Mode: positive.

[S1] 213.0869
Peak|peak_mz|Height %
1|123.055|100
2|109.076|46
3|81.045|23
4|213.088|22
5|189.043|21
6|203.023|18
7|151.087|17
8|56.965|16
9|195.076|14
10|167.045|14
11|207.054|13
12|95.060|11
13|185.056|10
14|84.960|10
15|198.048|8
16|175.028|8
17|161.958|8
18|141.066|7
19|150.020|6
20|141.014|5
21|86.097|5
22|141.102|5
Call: C9H13N2O4+; most likely C9H12N2O4 as [M+H]+. No structure assigned. Estimated probability 0.98. Elutes at 1.6 min.
Peaks: 213.088 = C9H13N2O4+ precursor; 195.076 = C9H11N2O3+; 185.056 = C7H9N2O4+; 167.045 = C7H7N2O3+; 151.087 = C8H11N2O+; 141.102 = C7H13N2O+; 141.066 = C6H9N2O2+; 123.055 = C6H7N2O+; 109.076 = C6H9N2+; 95.060 = C5H7N2+; 81.045 = C4H5N2+

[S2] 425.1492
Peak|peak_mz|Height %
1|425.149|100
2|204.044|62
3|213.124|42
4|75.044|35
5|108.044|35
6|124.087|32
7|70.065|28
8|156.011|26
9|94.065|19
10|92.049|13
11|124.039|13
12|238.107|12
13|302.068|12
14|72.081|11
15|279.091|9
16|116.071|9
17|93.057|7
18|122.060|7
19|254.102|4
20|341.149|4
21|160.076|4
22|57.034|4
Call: C18H25N4O6S+; most likely C18H24N4O6S as [M+H]+. No structure assigned. Estimated probability 0.91. Elutes at 2.2 min.
Peaks: 425.149 = C18H25N4O6S+ precursor; 302.068 = C12H16NO6S+; 279.091 = C12H15N4O2S+; 254.102 = C12H16NO5+; 238.107 = C12H16NO4+; 213.124 = C10H17N2O3+; 160.076 = C10H10NO+; 156.011 = C6H6NO2S+; 124.087 = C6H10N3+; 124.039 = C6H6NO2+; 122.060 = C7H8NO+; 116.071 = C5H10NO2+; 108.044 = C6H6NO+; 94.065 = C6H8N+; 93.057 = C6H7N+•; 92.049 = C6H6N+; 75.044 = C3H7O2+; 72.081 = C4H10N+; 70.065 = C4H8N+; 57.034 = C3H5O+
Chance of each structure for C18H24N4O6S [M+H]+: Cc1cc(C)nc(NS(=O)(=O)c2ccc(NC3OC(C)C(O)C(O)C3O)cc2)n1 (in silico) (0.22); other (0.78)

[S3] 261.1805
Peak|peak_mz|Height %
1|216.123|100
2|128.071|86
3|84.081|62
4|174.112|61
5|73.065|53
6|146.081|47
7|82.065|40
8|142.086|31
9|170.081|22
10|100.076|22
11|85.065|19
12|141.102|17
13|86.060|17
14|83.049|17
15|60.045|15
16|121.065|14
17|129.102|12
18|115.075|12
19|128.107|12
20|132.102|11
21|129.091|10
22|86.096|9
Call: Ion formula probably C12H25N2O4+. Estimated probability 0.63. Elutes at 1.7 min.
Peaks: 216.123 = C10H18NO4+; 174.112 = C8H16NO3+; 146.081 = C6H12NO3+; 142.086 = C7H12NO2+; 141.102 = C7H13N2O+; 132.102 = C6H14NO2+; 129.102 = C6H13N2O+; 129.091 = C7H13O2+; 128.107 = C7H14NO+; 128.071 = C6H10NO2+; 121.065 = C8H9O+; 115.075 = C6H11O2+; 100.076 = C5H10NO+; 86.096 = C5H12N+; 86.060 = C4H8NO+; 85.065 = C5H9O+; 84.081 = C5H10N+; 83.049 = C5H7O+; 82.065 = C5H8N+; 73.065 = C4H9O+; 60.045 = C2H6NO+

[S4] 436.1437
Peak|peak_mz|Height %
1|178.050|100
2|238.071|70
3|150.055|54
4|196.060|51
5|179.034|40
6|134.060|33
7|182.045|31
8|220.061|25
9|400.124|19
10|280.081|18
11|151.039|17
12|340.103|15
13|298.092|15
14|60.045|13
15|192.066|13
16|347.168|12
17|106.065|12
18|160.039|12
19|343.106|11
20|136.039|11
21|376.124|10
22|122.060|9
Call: The ion is C17H26NO12+. Estimated probability 1.00. Elutes at 1.4 min.
Peaks: 400.124 = C17H22NO10+; 376.124 = C15H22NO10+; 340.103 = C15H18NO8+; 298.092 = C13H16NO7+; 238.071 = C11H12NO5+; 220.061 = C11H10NO4+; 196.060 = C9H10NO4+; 192.066 = C10H10NO3+; 182.045 = C8H8NO4+; 179.034 = C9H7O4+; 178.050 = C9H8NO3+; 160.039 = C9H6NO2+; 151.039 = C8H7O3+; 150.055 = C8H8NO2+; 136.039 = C7H6NO2+; 134.060 = C8H8NO+; 122.060 = C7H8NO+; 106.065 = C7H8N+; 60.045 = C2H6NO+

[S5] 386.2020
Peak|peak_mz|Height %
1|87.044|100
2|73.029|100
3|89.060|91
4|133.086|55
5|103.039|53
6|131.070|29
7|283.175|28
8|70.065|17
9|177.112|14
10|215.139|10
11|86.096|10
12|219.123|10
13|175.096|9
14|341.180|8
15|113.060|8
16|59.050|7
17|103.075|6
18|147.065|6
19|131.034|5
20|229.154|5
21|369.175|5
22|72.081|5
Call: C15H32NO10+; most likely C15H28O10 as [M+NH4]+. No structure assigned. Estimated probability 0.93. Elutes at 2.6 min.
Peaks: 369.175 = C15H29O10+; 341.180 = C14H29O9+; 283.175 = C12H27O7+; 219.123 = C10H19O5+; 177.112 = C8H17O4+; 175.096 = C8H15O4+; 147.065 = C6H11O4+; 131.070 = C6H11O3+; 131.034 = C5H7O4+; 113.060 = C6H9O2+; 103.075 = C5H11O2+; 103.039 = C4H7O3+; 89.060 = C4H9O2+; 87.044 = C4H7O2+; 73.029 = C3H5O2+; 59.050 = C3H7O+

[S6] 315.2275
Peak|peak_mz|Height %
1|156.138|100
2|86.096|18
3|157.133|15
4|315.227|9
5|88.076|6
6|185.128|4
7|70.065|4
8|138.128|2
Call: C16H31N2O4+; most likely C16H30N2O4 as [M+H]+. No structure assigned. Estimated probability 0.97. Elutes at 2.7 min.
Peaks: 315.227 = C16H31N2O4+ precursor; 185.128 = C9H17N2O2+; 157.133 = C8H17N2O+; 156.138 = C9H18NO+; 88.076 = C4H10NO+; 86.096 = C5H12N+; 70.065 = C4H8N+

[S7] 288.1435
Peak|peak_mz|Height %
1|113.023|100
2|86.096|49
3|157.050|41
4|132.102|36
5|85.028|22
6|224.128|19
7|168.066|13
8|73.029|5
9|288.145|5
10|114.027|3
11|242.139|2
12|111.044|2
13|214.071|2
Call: C13H22NO6+; most likely C13H21NO6 as [M+H]+. No structure assigned. Class: Carboxylic acids and derivatives. Estimated probability 0.97. Elutes at 3.1 min.
Peaks: 288.145 = C13H22NO6+ precursor; 224.128 = C12H18NO3+; 168.066 = C8H10NO3+; 157.050 = C7H9O4+; 132.102 = C6H14NO2+; 113.023 = C5H5O3+; 86.096 = C5H12N+; 85.028 = C4H5O2+; 73.029 = C3H5O2+

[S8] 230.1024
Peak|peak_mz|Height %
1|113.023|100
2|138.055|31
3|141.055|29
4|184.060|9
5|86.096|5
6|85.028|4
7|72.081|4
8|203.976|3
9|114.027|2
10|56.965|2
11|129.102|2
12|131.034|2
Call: C10H16NO5+; most likely C10H15NO5 as [M+H]+. No structure assigned. Class: Carboxylic acids and derivatives. Estimated probability 0.93. Elutes at 2.2 min.
Peaks: 184.060 = C8H10NO4+; 141.055 = C7H9O3+; 138.055 = C7H8NO2+; 113.023 = C5H5O3+; 86.096 = C5H12N+

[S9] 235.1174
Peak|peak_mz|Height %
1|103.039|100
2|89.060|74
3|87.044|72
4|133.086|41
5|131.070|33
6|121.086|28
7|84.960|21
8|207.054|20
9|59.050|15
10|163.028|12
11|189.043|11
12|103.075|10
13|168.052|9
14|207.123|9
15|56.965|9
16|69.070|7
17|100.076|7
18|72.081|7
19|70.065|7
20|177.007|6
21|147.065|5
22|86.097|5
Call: The ion is C10H19O6+. Estimated probability 0.99. Elutes at 1.4 min.
Peaks: 207.123 = C9H19O5+; 147.065 = C6H11O4+; 131.070 = C6H11O3+; 121.086 = C5H13O3+; 103.075 = C5H11O2+; 103.039 = C4H7O3+; 89.060 = C4H9O2+; 87.044 = C4H7O2+; 69.070 = C5H9+; 59.050 = C3H7O+
Chance of each structure: O=C1COCCOCCOCCOCCO1 as [M+H]+ (in silico) (0.12); O=C(CO)OCCOCCOCCOCCO as [M+H-H2O]+ (0.05); other (0.83)

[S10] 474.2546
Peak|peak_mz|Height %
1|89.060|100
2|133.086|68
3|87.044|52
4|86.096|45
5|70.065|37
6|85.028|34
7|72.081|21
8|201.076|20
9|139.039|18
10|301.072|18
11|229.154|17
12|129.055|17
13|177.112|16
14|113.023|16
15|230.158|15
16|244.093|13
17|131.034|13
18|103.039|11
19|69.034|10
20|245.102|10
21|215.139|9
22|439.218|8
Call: The ion is C19H40NO12+. Estimated probability 0.97. Elutes at 2.2 min.
Peaks: 439.218 = C19H35O11+; 245.102 = C11H17O6+; 244.093 = C11H16O6+•; 201.076 = C9H13O5+; 177.112 = C8H17O4+; 139.039 = C7H7O3+; 131.034 = C5H7O4+; 129.055 = C6H9O3+; 113.023 = C5H5O3+; 103.039 = C4H7O3+; 89.060 = C4H9O2+; 87.044 = C4H7O2+; 85.028 = C4H5O2+; 69.034 = C4H5O+

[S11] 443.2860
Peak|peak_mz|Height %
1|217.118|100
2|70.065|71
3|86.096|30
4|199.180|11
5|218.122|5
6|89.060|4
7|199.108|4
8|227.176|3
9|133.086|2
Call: C21H39N4O6+; most likely C21H38N4O6 as [M+H]+. No structure assigned. Estimated probability 1.00. Elutes at 2.2 min.
Peaks: 217.118 = C9H17N2O4+; 199.180 = C11H23N2O+; 86.096 = C5H12N+; 70.065 = C4H8N+
Chance of each structure for C21H38N4O6 [M+H]+: CCC(C)C(N)C(=O)NC(C(=O)N1CCCC1C(=O)NC(C(=O)O)C(C)O)C(C)CC (in silico) (0.05); CCC(C)C(NC(=O)C(N)CC(C)C)C(=O)N1CCCC1C(=O)NC(C(=O)O)C(C)O (in silico) (0.04); CCC(C)C(N)C(=O)NC(CC(C)C)C(=O)N1CCCC1C(=O)NC(C(=O)O)C(C)O (in silico) (0.03); other (0.88)

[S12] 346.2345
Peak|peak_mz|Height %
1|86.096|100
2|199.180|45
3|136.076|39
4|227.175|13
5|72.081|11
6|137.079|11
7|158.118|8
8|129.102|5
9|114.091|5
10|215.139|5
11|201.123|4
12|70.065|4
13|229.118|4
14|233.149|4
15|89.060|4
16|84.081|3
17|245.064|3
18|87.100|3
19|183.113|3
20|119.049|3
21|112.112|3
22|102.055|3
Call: C16H32N3O5+; most likely C16H31N3O5 as [M+H]+. No structure assigned. Class: Polypeptides. Estimated probability 0.94. Elutes at 1.1 min.
Peaks: 229.118 = C10H17N2O4+; 227.175 = C12H23N2O2+; 215.139 = C10H19N2O3+; 201.123 = C9H17N2O3+; 199.180 = C11H23N2O+; 158.118 = C8H16NO2+; 136.076 = C8H10NO+; 129.102 = C6H13N2O+; 114.091 = C6H12NO+; 86.096 = C5H12N+; 72.081 = C4H10N+; 70.065 = C4H8N+

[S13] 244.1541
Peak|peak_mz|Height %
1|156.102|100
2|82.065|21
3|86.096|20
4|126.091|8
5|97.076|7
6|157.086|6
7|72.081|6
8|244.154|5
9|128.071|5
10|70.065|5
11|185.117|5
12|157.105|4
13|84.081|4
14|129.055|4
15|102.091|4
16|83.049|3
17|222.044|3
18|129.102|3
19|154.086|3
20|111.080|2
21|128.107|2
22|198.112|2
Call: The ion is C12H22NO4+. Estimated probability 1.00. Elutes at 2.5 min.
Peaks: 244.154 = C12H22NO4+ precursor; 185.117 = C10H17O3+; 157.086 = C8H13O3+; 156.102 = C8H14NO2+; 128.071 = C6H10NO2+; 126.091 = C7H12NO+; 86.096 = C5H12N+; 84.081 = C5H10N+; 82.065 = C5H8N+; 72.081 = C4H10N+; 70.065 = C4H8N+

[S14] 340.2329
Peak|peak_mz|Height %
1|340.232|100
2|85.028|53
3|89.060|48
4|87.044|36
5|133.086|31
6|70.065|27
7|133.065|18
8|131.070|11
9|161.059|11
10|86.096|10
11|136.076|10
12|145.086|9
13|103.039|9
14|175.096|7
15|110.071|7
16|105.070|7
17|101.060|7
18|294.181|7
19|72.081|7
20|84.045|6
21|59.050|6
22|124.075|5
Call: The ion is C15H34NO7+. Another ion of the same compound would help confirm this. Estimated probability 0.92. Elutes at 2.5 min.
Peaks: 340.232 = C15H34NO7+ precursor; 175.096 = C8H15O4+; 161.059 = C10H9O2+; 145.086 = C7H13O3+; 136.076 = C8H10NO+; 133.065 = C9H9O+; 131.070 = C6H11O3+; 124.075 = C7H10NO+; 105.070 = C8H9+; 103.039 = C4H7O3+; 101.060 = C5H9O2+; 89.060 = C4H9O2+; 87.044 = C4H7O2+; 86.096 = C5H12N+; 85.028 = C4H5O2+; 84.045 = C4H6NO+; 72.081 = C4H10N+; 70.065 = C4H8N+; 59.050 = C3H7O+

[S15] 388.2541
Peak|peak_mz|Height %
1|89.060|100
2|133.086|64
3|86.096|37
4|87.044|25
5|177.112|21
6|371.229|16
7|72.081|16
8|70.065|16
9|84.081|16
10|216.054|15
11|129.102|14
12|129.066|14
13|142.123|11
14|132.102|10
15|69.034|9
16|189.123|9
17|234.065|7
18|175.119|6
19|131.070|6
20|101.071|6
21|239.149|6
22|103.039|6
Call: The ion is C16H38NO9+. Estimated probability 0.99. Elutes at 1.1 min.
Peaks: 371.229 = C16H35O9+; 239.149 = C10H23O6+; 177.112 = C8H17O4+; 131.070 = C6H11O3+; 103.039 = C4H7O3+; 89.060 = C4H9O2+; 87.044 = C4H7O2+; 69.034 = C4H5O+

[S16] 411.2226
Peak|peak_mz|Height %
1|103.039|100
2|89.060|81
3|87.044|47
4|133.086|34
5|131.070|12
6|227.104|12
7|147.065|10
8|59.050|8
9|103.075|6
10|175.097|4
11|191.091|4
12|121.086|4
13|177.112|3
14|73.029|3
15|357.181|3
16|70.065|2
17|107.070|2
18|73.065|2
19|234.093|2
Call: C18H35O10+; most likely C18H34O10 as [M+H]+. No structure assigned. Estimated probability 0.91. Elutes at 2.6 min.
Peaks: 175.097 = C8H15O4+; 147.065 = C6H11O4+; 131.070 = C6H11O3+; 103.075 = C5H11O2+; 103.039 = C4H7O3+; 89.060 = C4H9O2+; 87.044 = C4H7O2+; 59.050 = C3H7O+
Chance of each structure for C18H34O10 [M+H]+: O=C1COCCOCCOCCOCCOCCOCCOCCOCCO1 (in silico) (0.15); other (0.85)

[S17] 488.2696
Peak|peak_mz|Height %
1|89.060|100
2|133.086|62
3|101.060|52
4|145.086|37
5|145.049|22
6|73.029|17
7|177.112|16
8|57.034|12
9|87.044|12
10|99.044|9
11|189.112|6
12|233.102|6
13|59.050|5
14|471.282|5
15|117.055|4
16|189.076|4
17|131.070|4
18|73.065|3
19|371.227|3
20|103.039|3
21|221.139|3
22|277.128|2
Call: C20H42NO12+; most likely C20H38O12 as [M+NH4]+. No structure assigned. Estimated probability 0.96. Elutes at 2.9 min.
Peaks: 233.102 = C10H17O6+; 189.112 = C9H17O4+; 177.112 = C8H17O4+; 145.086 = C7H13O3+; 145.049 = C6H9O4+; 101.060 = C5H9O2+; 99.044 = C5H7O2+; 89.060 = C4H9O2+; 87.044 = C4H7O2+; 73.029 = C3H5O2+; 59.050 = C3H7O+; 57.034 = C3H5O+
Chance of each structure for C20H38O12 [M+NH4]+: O=C(O)CCC(=O)OCCOCCOCCOCCOCCOCCOCCOCCO (in silico) (0.19); other (0.81)

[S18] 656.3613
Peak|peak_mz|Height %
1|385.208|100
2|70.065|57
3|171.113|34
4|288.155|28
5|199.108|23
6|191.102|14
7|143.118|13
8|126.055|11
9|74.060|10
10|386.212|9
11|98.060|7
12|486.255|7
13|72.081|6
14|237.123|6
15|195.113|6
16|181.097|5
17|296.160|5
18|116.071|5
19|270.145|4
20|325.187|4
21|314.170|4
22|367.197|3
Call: C29H50N7O10+; most likely C29H49N7O10 as [M+H]+. No structure assigned. Class: Polypeptides. Estimated probability 0.95. Elutes at 2.1 min.
Peaks: 486.255 = C21H36N5O8+; 296.160 = C14H22N3O4+; 288.155 = C12H22N3O5+; 237.123 = C12H17N2O3+; 199.108 = C9H15N2O3+; 195.113 = C10H15N2O2+; 191.102 = C7H15N2O4+; 181.097 = C9H13N2O2+; 171.113 = C8H15N2O2+; 143.118 = C7H15N2O+; 126.055 = C6H8NO2+; 116.071 = C5H10NO2+; 98.060 = C5H8NO+; 74.060 = C3H8NO+; 72.081 = C4H10N+; 70.065 = C4H8N+
Chance of each structure for C29H49N7O10 [M+H]+: CC(N)C(=O)NC(C(=O)NC(C(=O)N1CCCC1C(=O)N1CCCC1C(=O)NC(C(=O)NC(C)C(=O)O)C(C)O)C(C)O)C(C)C (in silico) (0.15); other (0.85)

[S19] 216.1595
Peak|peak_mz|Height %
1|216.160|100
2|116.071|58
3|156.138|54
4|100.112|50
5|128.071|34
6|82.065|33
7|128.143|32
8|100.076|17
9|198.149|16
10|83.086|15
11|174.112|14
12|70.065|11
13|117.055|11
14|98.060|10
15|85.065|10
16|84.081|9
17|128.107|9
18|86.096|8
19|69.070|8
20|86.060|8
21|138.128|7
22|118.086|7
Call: The ion is C11H22NO3+. Estimated probability 0.99. Elutes at 3.1 min.
Peaks: 216.160 = C11H22NO3+ precursor; 198.149 = C11H20NO2+; 174.112 = C8H16NO3+; 156.138 = C9H18NO+; 138.128 = C9H16N+; 128.143 = C8H18N+; 128.107 = C7H14NO+; 128.071 = C6H10NO2+; 118.086 = C5H12NO2+; 117.055 = C5H9O3+; 116.071 = C5H10NO2+; 100.112 = C6H14N+; 100.076 = C5H10NO+; 98.060 = C5H8NO+; 86.096 = C5H12N+; 86.060 = C4H8NO+; 85.065 = C5H9O+; 84.081 = C5H10N+; 83.086 = C6H11+; 82.065 = C5H8N+; 70.065 = C4H8N+; 69.070 = C5H9+

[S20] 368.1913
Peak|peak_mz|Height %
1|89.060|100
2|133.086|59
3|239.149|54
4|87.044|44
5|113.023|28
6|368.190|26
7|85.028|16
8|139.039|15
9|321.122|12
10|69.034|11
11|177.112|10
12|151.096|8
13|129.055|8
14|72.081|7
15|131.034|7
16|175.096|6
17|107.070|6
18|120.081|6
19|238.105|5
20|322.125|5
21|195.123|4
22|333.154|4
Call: Precursor ion composition C15H30NO9+; no structure assigned. Elutes at 1.6 min.
Peaks: 368.190 = C15H30NO9+ precursor; 333.154 = C15H25O8+; 239.149 = C10H23O6+; 195.123 = C8H19O5+; 177.112 = C8H17O4+; 175.096 = C8H15O4+; 151.096 = C6H15O4+; 139.039 = C7H7O3+; 131.034 = C5H7O4+; 129.055 = C6H9O3+; 113.023 = C5H5O3+; 107.070 = C4H11O3+; 89.060 = C4H9O2+; 87.044 = C4H7O2+; 85.028 = C4H5O2+; 69.034 = C4H5O+

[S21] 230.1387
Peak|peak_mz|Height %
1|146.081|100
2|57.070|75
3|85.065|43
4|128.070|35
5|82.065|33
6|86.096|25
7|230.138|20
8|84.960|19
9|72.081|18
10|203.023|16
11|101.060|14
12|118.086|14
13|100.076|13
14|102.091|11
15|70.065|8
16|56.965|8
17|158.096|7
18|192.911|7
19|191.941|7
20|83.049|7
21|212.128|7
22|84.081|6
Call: C11H20NO4+; most likely C11H19NO4 as [M+H]+. No structure assigned. Class: Carboxylic acids and derivatives. Estimated probability 0.83. Elutes at 1.9 min.
Peaks: 230.138 = C11H20NO4+ precursor; 212.128 = C11H18NO3+; 158.096 = C11H12N+; 146.081 = C6H12NO3+; 128.070 = C6H10NO2+; 118.086 = C5H12NO2+; 102.091 = C5H12NO+; 101.060 = C5H9O2+; 100.076 = C5H10NO+; 86.096 = C5H12N+; 85.065 = C5H9O+; 84.081 = C5H10N+; 83.049 = C5H7O+; 82.065 = C5H8N+; 72.081 = C4H10N+; 70.065 = C4H8N+; 57.070 = C4H9+

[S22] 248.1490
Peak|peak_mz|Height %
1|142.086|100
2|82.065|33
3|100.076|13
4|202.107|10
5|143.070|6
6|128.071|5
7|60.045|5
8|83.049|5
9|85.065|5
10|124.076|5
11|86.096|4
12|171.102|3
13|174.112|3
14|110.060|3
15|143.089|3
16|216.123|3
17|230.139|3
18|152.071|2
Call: C11H22NO5+; most likely C11H21NO5 as [M+H]+. No structure assigned. Class: Carboxylic acids and derivatives. Estimated probability 0.98. Elutes at 1.7 min.
Peaks: 202.107 = C9H16NO4+; 143.070 = C7H11O3+; 142.086 = C7H12NO2+; 128.071 = C6H10NO2+; 124.076 = C7H10NO+; 100.076 = C5H10NO+; 86.096 = C5H12N+; 85.065 = C5H9O+; 83.049 = C5H7O+; 82.065 = C5H8N+; 60.045 = C2H6NO+

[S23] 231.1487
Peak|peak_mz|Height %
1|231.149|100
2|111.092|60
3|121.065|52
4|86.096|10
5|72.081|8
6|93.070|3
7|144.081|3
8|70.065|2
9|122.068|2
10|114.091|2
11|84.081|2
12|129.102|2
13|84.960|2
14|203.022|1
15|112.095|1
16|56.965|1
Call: The ion is C14H19N2O+. Estimated probability 0.97. Elutes at 2.5 min.
Peaks: 231.149 = C14H19N2O+ precursor; 144.081 = C10H10N+; 121.065 = C8H9O+; 111.092 = C6H11N2+; 93.070 = C7H9+; 86.096 = C5H12N+; 72.081 = C4H10N+; 70.065 = C4H8N+

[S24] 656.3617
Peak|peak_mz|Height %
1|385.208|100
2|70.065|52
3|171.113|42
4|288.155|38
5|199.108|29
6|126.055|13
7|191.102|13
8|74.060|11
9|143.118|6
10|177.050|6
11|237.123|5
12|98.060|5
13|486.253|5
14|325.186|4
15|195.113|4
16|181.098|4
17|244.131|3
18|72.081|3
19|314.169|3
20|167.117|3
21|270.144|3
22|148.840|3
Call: C29H50N7O10+; most likely C29H49N7O10 as [M+H]+. No structure assigned. Class: Polypeptides. Estimated probability 0.94. Elutes at 1.6 min.
Peaks: 486.253 = C16H36N7O10+; 288.155 = C12H22N3O5+; 237.123 = C12H17N2O3+; 199.108 = C9H15N2O3+; 195.113 = C10H15N2O2+; 191.102 = C7H15N2O4+; 177.050 = C5H9N2O5+; 171.113 = C8H15N2O2+; 143.118 = C7H15N2O+; 126.055 = C6H8NO2+; 98.060 = C5H8NO+; 74.060 = C3H8NO+; 70.065 = C4H8N+
Chance of each structure for C29H49N7O10 [M+H]+: CC(N)C(=O)NC(C(=O)NC(C(=O)N1CCCC1C(=O)N1CCCC1C(=O)NC(C(=O)NC(C)C(=O)O)C(C)O)C(C)O)C(C)C (in silico) (0.15); other (0.85)

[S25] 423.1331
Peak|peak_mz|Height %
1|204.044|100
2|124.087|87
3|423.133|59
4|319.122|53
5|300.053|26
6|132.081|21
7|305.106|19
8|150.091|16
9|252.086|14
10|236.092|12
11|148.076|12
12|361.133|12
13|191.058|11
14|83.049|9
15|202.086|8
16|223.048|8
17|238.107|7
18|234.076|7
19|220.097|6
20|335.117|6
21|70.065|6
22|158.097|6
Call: C18H23N4O6S+; most likely C18H22N4O6S as [M+H]+. No structure assigned. Estimated probability 0.93. Elutes at 2.9 min.
Peaks: 423.133 = C18H23N4O6S+ precursor; 361.133 = C17H21N4O3S+; 335.117 = C15H19N4O3S+; 300.053 = C12H14NO6S+; 252.086 = C12H14NO5+; 238.107 = C12H16NO4+; 236.092 = C12H14NO4+; 234.076 = C12H12NO4+; 220.097 = C12H14NO3+; 202.086 = C12H12NO2+; 191.058 = C10H9NO3+•; 158.097 = C11H12N+; 150.091 = C9H12NO+; 148.076 = C9H10NO+; 132.081 = C9H10N+; 124.087 = C6H10N3+; 83.049 = C5H7O+; 70.065 = C4H8N+

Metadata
Source: Homo sapiens
Acquired on: Q Exactive
Study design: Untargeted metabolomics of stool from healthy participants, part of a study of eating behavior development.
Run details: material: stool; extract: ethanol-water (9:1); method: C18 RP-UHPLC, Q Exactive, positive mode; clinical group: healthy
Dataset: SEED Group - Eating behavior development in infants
